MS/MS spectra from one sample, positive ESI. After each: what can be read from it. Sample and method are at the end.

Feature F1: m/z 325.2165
93.0700 ... 100% <C7H9+>; 95.0493 ... 95% <C6H7O+>; 95.0856 ... 76% <C7H11+>; 105.0700 ... 43% <C8H9+>; 107.0856 ... 51% <C8H11+>; 109.1013 ... 47% <C8H13+>; 119.0856 ... 47% <C9H11+>; 121.0648 ... 56% <C8H9O+>; 121.1012 ... 64% <C9H13+>; 133.0649 ... 98% <C9H9O+>; 137.0962 ... 92% <C9H13O+>; 145.1013 ... 52% <C11H13+>; 147.1169 ... 49% <C11H15+>; 157.1013 ... 33% <C12H13+>; 159.1170 ... 37% <C12H15+>; 203.1432 ... 52% <C14H19O+>; 215.1433 ... 54% <C15H19O+>; 325.2168 ... 38% <C22H29O2+ (precursor)>
Assignment: Ion formula C22H29O2+; adduct and structure open. Elutes at 5.4 min.

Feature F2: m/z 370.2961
81.0701 ... 2%; 85.1014 ... 27% <C6H13+>; 89.0599 ... 31%; 91.0540 ... 2%; 92.9128 ... 1%; 93.0649 ... 1%; 93.0698 ... 7% <C7H9+>; 95.0493 ... 4%; 95.0855 ... 2%; 121.0649 ... 65% <C8H9O+>; 133.0861 ... 16%; 139.0756 ... 6% <C8H11O2+>; 147.0806 ... 6% <C10H11O+>; 165.0913 ... 47% <C10H13O2+>; 183.1015 ... 1%; 209.1178 ... 2%; 227.1282 ... 100% <C12H19O4+>
Assignment: Ion C21H40NO4+, likely [M+NH4]+ of C21H36O4; structure open. Class: Phenol ethers. Elutes at 5.6 min.
Chance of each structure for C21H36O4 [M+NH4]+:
  CCCCCCC(C)(C)c1ccc(OCCOCCOCCO)cc1, p=0.29
  none of these, p=0.71

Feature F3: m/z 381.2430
93.0700 ... 58% <C7H9+>; 95.0492 ... 39% <C6H7O+>; 105.0700 ... 52% <C8H9+>; 107.0857 ... 74% <C8H11+>; 109.1013 ... 92% <C8H13+>; 119.0857 ... 88% <C9H11+>; 121.1013 ... 41% <C9H13+>; 131.0857 ... 55% <C10H11+>; 133.1013 ... 71% <C10H13+>; 135.0806 ... 61% <C9H11O+>; 143.0856 ... 53% <C11H11+>; 145.1013 ... 100% <C11H13+>; 147.1168 ... 77% <C11H15+>; 157.1014 ... 63% <C12H13+>; 159.1169 ... 40% <C12H15+>; 161.0963 ... 85% <C11H13O+>; 171.1170 ... 35% <C13H15+>; 173.1327 ... 58% <C13H17+>
Assignment: Ion formula C25H33O3+; adduct and structure open. Elutes at 5.5 min.

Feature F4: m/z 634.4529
85.1016 ... 18% <C6H13+ (piece *CCCCCC)>; 87.0442 ... 14% <C4H7O2+>; 89.0599 ... 100% <C4H9O2+ (piece *CCOCCO)>; 121.0648 ... 28% <C8H9O+>; 131.0706 ... 6% <C6H11O3+>; 133.0860 ... 86% <C6H13O3+ (piece *CCOCCOCCO)>; 135.0807 ... 9% <C9H11O+>; 147.0809 ... 19% <C10H11O+>; 149.0962 ... 13% <C10H13O+>; 163.1111 ... 7% <C11H15O+>; 165.0912 ... 15% <C10H13O2+>; 177.1119 ... 19% <C8H17O4+ (piece *CCOCCOCCOCCO)>; 209.1175 ... 6% <C12H17O3+>; 247.2063 ... 32% <C17H27O+ (piece *CCOc1ccc(CCCCCCCCC)cc1)>; 291.2323 ... 32% <C19H31O2+ (piece *CCOCCOc1ccc(CCCCCCCCC)cc1)>; 335.2591 ... 6% <C21H35O3+ (piece *CCOCCOCCOc1ccc(CCCCCCCCC)cc1)>; 491.2873 ... 7% <C24H43O10+ (piece *c1ccc(OCCOCCOCCOCCOCCOCCOCCOCCOCCO)cc1)>; 617.4262 ... 16% <C33H61O10+ loss of NH3>
Assignment: [M+NH4]+, C33H60O10, CCCCCCCCCc1ccc(OCCOCCOCCOCCOCCOCCOCCOCCOCCO)cc1, Nonoxynol-9 [level 2]. Belongs to Phenol ethers. Elutes at 5.5 min.

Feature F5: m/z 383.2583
91.0545 ... 17% <C7H7+>; 93.0700 ... 30% <C7H9+>; 95.0856 ... 28% <C7H11+>; 105.0700 ... 27% <C8H9+>; 107.0856 ... 35% <C8H11+>; 109.1015 ... 27% <C8H13+>; 119.0859 ... 43% <C9H11+>; 121.1012 ... 19% <C9H13+>; 131.0859 ... 23% <C10H11+>; 133.1012 ... 19% <C10H13+>; 145.1014 ... 30% <C11H13+>; 147.1174 ... 19% <C11H15+>; 151.0753 ... 28% <C9H11O2+>; 157.1017 ... 26% <C12H13+>; 165.0917 ... 22% <C10H13O2+>; 221.1539 ... 44% <C14H21O2+>; 327.1423 ... 22%; 383.2563 ... 100% <C25H35O3+ (precursor)>
Assignment: Ion C25H35O3+, likely [M+H]+ of C25H34O3; structure open. Elutes at 5.5 min.
Chance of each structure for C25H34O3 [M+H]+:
  5,6-epoxy-3-hydroxy-5,6-dihydro-12'-apo-beta-caroten-12'-al, CC(C=O)=CC=CC=C(C)C=CC=C(C)C=CC12OC1(C)CC(O)CC2(C)C, p=0.25
  CC(C=O)=CC=CC=C(C)C=CC=C(C)C=C=C1C(C)(C)CC(O)CC1(C)O, p=0.04
  CC(C=CC=C(C)C=CC1=C(C)C(=O)C(O)CC1(C)C)=CC=CC=C(C)CO (in silico), p=0.03
  none of these, p=0.68

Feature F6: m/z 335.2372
81.0701 ... 33% <C6H9+>; 91.0542 ... 29% <C7H7+>; 93.0701 ... 34% <C7H9+>; 95.0855 ... 28% <C7H11+>; 105.0700 ... 50% <C8H9+>; 107.0856 ... 31% <C8H11+>; 119.0856 ... 76% <C9H11+>; 121.1012 ... 26% <C9H13+>; 131.0856 ... 83% <C10H11+>; 133.1012 ... 100% <C10H13+>; 143.0854 ... 32% <C11H11+>; 145.1012 ... 88% <C11H13+>; 157.1014 ... 44% <C12H13+>; 171.1168 ... 38% <C13H15+>; 173.1327 ... 69% <C13H17+>; 187.1479 ... 34% <C14H19+>; 197.1324 ... 29% <C15H17+>; 199.1483 ... 34% <C15H19+>
Assignment: Tentative composition C24H31O+. Elutes at 5.3 min.

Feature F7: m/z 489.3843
81.0701 ... 10% <C6H9+>; 93.0700 ... 1%; 95.0856 ... 2%; 119.0856 ... 1%; 185.1089 ... 1%; 199.1229 ... 8% <C13H15N2+>; 200.1309 ... 74% <C13H16N2+•>; 201.1387 ... 3%; 213.1384 ... 3%; 267.1855 ... 3%; 269.2004 ... 2%; 335.2485 ... 100% <C23H31N2+>; 337.2621 ... 3%; 353.2599 ... 3%; 364.6590 ... 1%; 431.6617 ... 1%; 471.3738 ... 82% <C33H47N2+ loss of H2O>; 489.3861 ... 19% <C33H49N2O+ (precursor)>
Assignment: Tentative composition C33H49N2O+. Elutes at 5.4 min.

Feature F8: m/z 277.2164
79.0545 ... 22% <C6H7+>; 81.0337 ... 13% <C5H5O+>; 81.0702 ... 18% <C6H9+>; 93.0700 ... 37% <C7H9+>; 95.0493 ... 16% <C6H7O+>; 95.0854 ... 20% <C7H11+>; 105.0701 ... 15% <C8H9+>; 107.0857 ... 24% <C8H11+>; 119.0855 ... 14% <C9H11+>; 121.1011 ... 15% <C9H13+>; 133.1012 ... 14% <C10H13+>; 135.1168 ... 13% <C10H15+>; 147.1170 ... 17% <C11H15+>; 149.1328 ... 14% <C11H17+>; 151.1120 ... 16% <C10H15O+>; 161.1328 ... 15% <C12H17+>; 213.0799 ... 16%; 277.2163 ... 100% <C18H29O2+ (precursor)>
Assignment: Ion formula C18H29O2+; adduct and structure open. Elutes at 5.4 min.

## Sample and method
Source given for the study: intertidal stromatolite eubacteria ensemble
Mass spectrometer: Q Exactive
Preparation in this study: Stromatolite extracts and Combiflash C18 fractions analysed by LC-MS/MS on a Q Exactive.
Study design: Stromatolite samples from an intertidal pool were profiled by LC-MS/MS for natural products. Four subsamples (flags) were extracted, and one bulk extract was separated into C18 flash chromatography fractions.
Setting: intertidal pool
Project: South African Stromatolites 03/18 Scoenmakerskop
